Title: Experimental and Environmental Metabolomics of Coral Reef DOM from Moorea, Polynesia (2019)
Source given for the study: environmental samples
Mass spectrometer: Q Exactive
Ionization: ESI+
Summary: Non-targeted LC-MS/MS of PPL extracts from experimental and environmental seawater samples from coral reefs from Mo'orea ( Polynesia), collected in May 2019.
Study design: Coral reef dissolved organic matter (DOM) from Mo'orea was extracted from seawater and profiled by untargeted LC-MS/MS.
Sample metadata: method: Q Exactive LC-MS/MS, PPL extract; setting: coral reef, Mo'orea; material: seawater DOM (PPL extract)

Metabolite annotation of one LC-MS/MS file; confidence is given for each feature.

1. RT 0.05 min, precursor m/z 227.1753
strong (>30%): 100.112 [C6H14N+] 209.165 [C12H21N2O+] 227.176 [C12H23N2O2+ precursor]
medium (5-30%): 83.086 [C6H11+] 135.081 [C9H11O+]
weak (<5%): 79.054 81.070 91.054 93.070 95.049 95.086 97.065 107.085 [C8H11+] 109.102 111.080 119.086 121.065 121.101 123.080 125.060 126.056 139.075 139.086 145.101 149.096 151.076 153.091 163.075 163.148 167.070 167.106 181.086 181.122 191.107 209.081 209.117
Annotation?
Composition C12H23N2O2+; not identified further.

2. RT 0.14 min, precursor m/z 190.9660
strong (>30%): 172.956 [C7H3Cl2O+] 190.966 [C7H5Cl2O2+ precursor]
medium (5-30%): 129.010 139.006 146.976 [C6H5Cl2+]
weak (<5%): 87.000 111.044 131.086 145.065 145.101
Best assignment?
Ion C7H5Cl2O2+, likely [M+H]+ of C7H4Cl2O2; structure open. Likely class: Benzene and substituted derivatives.
Ranked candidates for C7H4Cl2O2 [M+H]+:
  30% 2,4-Dichlorobenzoic acid, O=C(O)c1ccc(Cl)cc1Cl
  10% 2,6-dichlorobenzoic acid, O=C(O)c1c(Cl)cccc1Cl
  9% 2,5-dichlorobenzoic acid, O=C(O)c1cc(Cl)ccc1Cl
  5% 3,4-dichlorobenzoic acid, O=C(O)c1ccc(Cl)c(Cl)c1
  5% 2,3-dichlorobenzoic acid, O=C(O)c1cccc(Cl)c1Cl
  41% something else

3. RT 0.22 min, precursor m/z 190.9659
strong (>30%): 172.956 [C7H3Cl2O+] 190.966 [C7H5Cl2O2+ precursor]
medium (5-30%): 129.010 139.006 146.976 [C6H5Cl2+]
weak (<5%): 87.000 111.044 145.065 145.101 163.075
What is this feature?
Ion C7H5Cl2O2+, likely [M+H]+ of C7H4Cl2O2; structure open.
Ranked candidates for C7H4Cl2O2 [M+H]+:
  30% 2,4-Dichlorobenzoic acid, O=C(O)c1ccc(Cl)cc1Cl
  10% 2,6-dichlorobenzoic acid, O=C(O)c1c(Cl)cccc1Cl
  9% 2,5-dichlorobenzoic acid, O=C(O)c1cc(Cl)ccc1Cl
  5% 3,4-dichlorobenzoic acid, O=C(O)c1ccc(Cl)c(Cl)c1
  5% 2,3-dichlorobenzoic acid, O=C(O)c1cccc(Cl)c1Cl
  41% something else

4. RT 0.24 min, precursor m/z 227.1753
strong (>30%): 100.112 [C6H14N+] 209.165 [C12H21N2O+] 227.175 [C12H23N2O2+ precursor]
medium (5-30%): 83.086 [C6H11+]
weak (<5%): 79.054 81.070 83.049 93.070 95.050 95.085 [C7H11+] 97.029 97.065 97.101 99.044 107.085 [C8H11+] 109.064 109.101 111.081 117.139 121.065 121.101 123.080 135.080 139.075 139.086 145.101 149.060 149.096 153.091 154.896 163.076 163.148 167.070 181.086 209.080 209.116
Which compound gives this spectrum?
Composition C12H23N2O2+; not identified further.

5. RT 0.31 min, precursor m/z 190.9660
strong (>30%): 172.956 [C7H3Cl2O+] 190.966 [C7H5Cl2O2+ precursor]
medium (5-30%): 129.010 139.006 146.976 [C6H5Cl2+]
weak (<5%): 87.000 111.044 117.070 135.080 145.101 163.075
Identity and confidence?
Ion C7H5Cl2O2+, likely [M+H]+ of C7H4Cl2O2; structure open. Likely class: Benzene and substituted derivatives.
Ranked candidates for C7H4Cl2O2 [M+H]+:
  30% 2,4-Dichlorobenzoic acid, O=C(O)c1ccc(Cl)cc1Cl
  10% 2,6-dichlorobenzoic acid, O=C(O)c1c(Cl)cccc1Cl
  9% 2,5-dichlorobenzoic acid, O=C(O)c1cc(Cl)ccc1Cl
  5% 3,4-dichlorobenzoic acid, O=C(O)c1ccc(Cl)c(Cl)c1
  5% 2,3-dichlorobenzoic acid, O=C(O)c1cccc(Cl)c1Cl
  41% something else

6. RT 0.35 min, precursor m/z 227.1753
strong (>30%): 100.112 [C6H14N+] 209.165 [C12H21N2O+] 227.176 [C12H23N2O2+ precursor]
medium (5-30%): 83.086 [C6H11+] 181.086
weak (<5%): 81.070 93.070 95.049 95.085 97.065 97.101 105.070 107.086 [C8H11+] 109.065 109.101 119.086 121.065 121.101 123.080 125.060 126.055 135.080 [C9H11O+] 139.075 139.086 141.056 149.060 149.097 153.091 163.075 167.070 167.106 181.100 191.070 191.107 209.081 209.117
Which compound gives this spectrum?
Composition C12H23N2O2+; not identified further.

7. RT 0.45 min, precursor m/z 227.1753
strong (>30%): 100.112 [C6H14N+] 209.165 [C12H21N2O+] 227.176 [C12H23N2O2+ precursor]
medium (5-30%): 83.086 [C6H11+] 135.080 [C9H11O+] 181.086
weak (<5%): 81.070 83.049 93.070 95.049 95.085 97.065 107.086 [C8H11+] 109.065 109.101 111.081 121.065 121.101 125.059 125.096 126.055 139.075 139.086 149.060 149.096 153.055 153.091 163.076 163.112 163.148 167.070 167.107 181.100 181.122 209.081 209.117
Which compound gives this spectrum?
Composition C12H23N2O2+; not identified further.

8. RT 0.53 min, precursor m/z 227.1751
strong (>30%): 100.112 [C6H14N+] 209.165 [C12H21N2O+] 227.176 [C12H23N2O2+ precursor]
weak (<5%): 81.070 83.086 [C6H11+] 93.070 95.049 95.086 96.081 97.065 105.070 107.085 109.102 121.101 123.081 126.055 135.081 139.076 139.086 149.059 149.096 153.091 163.112 167.070 167.107 168.065 181.086 186.034 191.106 193.986 196.961 204.046 208.955 209.080 209.116 210.113
What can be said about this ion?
Composition C12H23N2O2+; not identified further.

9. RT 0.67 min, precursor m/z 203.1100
strong (>30%): 81.070 [C6H9+] 95.086 [C7H11+] 99.044 [C5H7O2+] 99.080 [C6H11O+] 141.091 [C8H13O2+] 203.110 [C10H19O2S+ precursor]
medium (5-30%): 82.945 83.049 [C5H7O+] 97.065 [C6H9O+] 111.080 [C7H11O+] 123.080 171.063
weak (<5%): 79.054 80.948 85.065 86.097 93.070 95.049 111.044 113.023 113.060 113.096 120.878 123.044 155.107 185.098
Best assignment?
Ion formula probably C10H19O2S+.

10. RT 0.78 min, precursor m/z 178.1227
strong (>30%): 119.049 [C8H7O+] 178.123 [C11H16NO+ precursor]
medium (5-30%): 91.054 [C7H7+] 137.020 155.030
weak (<5%): 79.054 86.097 88.022 97.008 97.065 97.101 106.008 108.081 113.964 118.880 120.057 123.003 124.019 131.974 132.081 136.076 136.851 136.884 141.015 143.070 146.020 148.036 150.091 150.999 160.036 160.075 160.113 164.031
Best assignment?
Composition C11H16NO+; not identified further.

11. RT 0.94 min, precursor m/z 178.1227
strong (>30%): 119.049 [C8H7O+] 178.123 [C11H16NO+ precursor]
medium (5-30%): 91.054 [C7H7+]
weak (<5%): 79.054 83.049 83.086 85.028 86.097 88.022 90.948 94.065 97.008 97.065 97.101 99.043 106.008 108.081 110.060 113.964 115.075 115.980 116.070 120.058 124.018 125.060 131.974 132.081 133.076 136.076 [C8H10NO+] 142.123 143.070 149.985 150.091 160.076 160.087 161.003
Identity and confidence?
Composition C11H16NO+; not identified further.
Ranked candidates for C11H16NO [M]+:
  14% trimethyl(phenacyl)azanium, C[N+](C)(C)CC(=O)c1ccccc1
  9% (2-formylphenyl)methyl-trimethylazanium, C[N+](C)(C)Cc1ccccc1C=O
  7% trimethyl-(4-methylbenzoyl)azanium, Cc1ccc(C(=O)[N+](C)(C)C)cc1
  6% [(E)-2-(4-hydroxyphenyl)ethenyl]-trimethylazanium, C[N+](C)(C)C=Cc1ccc(O)cc1
  64% something else

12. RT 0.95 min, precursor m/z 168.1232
strong (>30%): 89.060 [C4H9O2+] 144.998 151.097 [C6H15O4+]
medium (5-30%): 107.070 [C4H11O3+] 126.055 130.982 133.086 136.076
weak (<5%): 84.960 98.060 108.044 110.060 116.966 122.060 123.080 140.071 150.055 150.091
Best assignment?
Ion C6H18NO4+, likely [M+NH4]+ of C6H14O4; structure open.
Ranked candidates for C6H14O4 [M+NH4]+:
  30% Triethylene glycol, OCCOCCOCCO
  70% something else

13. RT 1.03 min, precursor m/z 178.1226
strong (>30%): 119.049 [C8H7O+] 178.123 [C11H16NO+ precursor]
medium (5-30%): 91.054 [C7H7+]
weak (<5%): 79.054 97.065 120.058 131.974 136.076 143.071 150.092 160.076 160.089
Annotation?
Composition C11H16NO+; not identified further.
Ranked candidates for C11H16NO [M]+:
  51% trimethyl(phenacyl)azanium, C[N+](C)(C)CC(=O)c1ccccc1
  49% something else

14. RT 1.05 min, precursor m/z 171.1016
strong (>30%): 95.049 [C6H7O+] 109.065 [C7H9O+]
medium (5-30%): 81.070 [C6H9+] 83.049 [C5H7O+] 93.070 [C7H9+] 97.065 [C6H9O+] 100.112 111.044 [C6H7O2+] 111.080 [C7H11O+] 125.060 [C7H9O2+] 135.080 [C9H11O+] 153.091 [C9H13O2+] 171.102 [C9H15O3+ precursor]
weak (<5%): 79.054 [C6H7+] 83.086 86.097 89.071 91.054 97.008 99.044 107.049 107.086 [C8H11+] 120.024 125.096 [C8H13O+] 126.099 126.956 130.008 135.044 142.147 147.945 148.018 153.055
What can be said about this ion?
Composition C9H15O3+; not identified further.

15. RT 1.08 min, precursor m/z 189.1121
strong (>30%): 95.049 [C6H7O+] 109.065 [C7H9O+] 153.091 [C9H13O2+]
medium (5-30%): 83.049 [C5H7O+] 93.070 [C7H9+] 111.080 [C7H11O+] 135.080 [C9H11O+] 171.102 [C9H15O3+]
weak (<5%): 79.054 81.070 [C6H9+] 83.086 86.097 91.054 97.065 99.044 107.086 111.044 117.070 125.060 [C7H9O2+] 125.096 129.054 153.056 171.048 171.064 189.112 [C9H17O4+ precursor]
What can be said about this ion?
Composition C9H17O4+; not identified further.

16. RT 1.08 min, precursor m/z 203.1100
strong (>30%): 99.044 [C5H7O2+] 141.091 [C8H13O2+] 203.110 [C10H19O2S+ precursor]
medium (5-30%): 81.070 [C6H9+] 83.049 [C5H7O+] 86.097 95.086 [C7H11+] 97.065 [C6H9O+] 99.080 [C6H11O+] 123.080
weak (<5%): 79.054 [C6H7+] 81.034 85.065 93.070 95.049 97.101 101.060 105.070 107.085 109.065 111.044 111.080 113.060 113.096 121.065 125.060 [C7H9O2+] 125.096 128.071 135.080 139.075 157.101 167.071 167.106 171.062 185.080 185.098
What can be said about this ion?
Ion formula probably C10H19O2S+.

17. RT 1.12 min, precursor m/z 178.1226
strong (>30%): 119.049 [C8H7O+] 178.123 [C11H16NO+ precursor]
medium (5-30%): 91.054 [C7H7+]
weak (<5%): 79.055 120.057 136.076 160.075 160.089
Annotation?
Composition C11H16NO+; not identified further.

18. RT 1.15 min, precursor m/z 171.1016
strong (>30%): 95.049 [C6H7O+] 109.065 [C7H9O+]
medium (5-30%): 93.070 [C7H9+] 100.112 111.081 [C7H11O+] 125.060 [C7H9O2+] 135.081 [C9H11O+] 153.091 [C9H13O2+] 171.102 [C9H15O3+ precursor]
weak (<5%): 79.054 81.070 [C6H9+] 83.049 [C5H7O+] 83.086 89.071 91.054 97.065 [C6H9O+] 99.044 107.049 107.086 111.044 [C6H7O2+] 125.096 130.008 135.044 142.147 153.055
Annotation?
Composition C9H15O3+; not identified further.
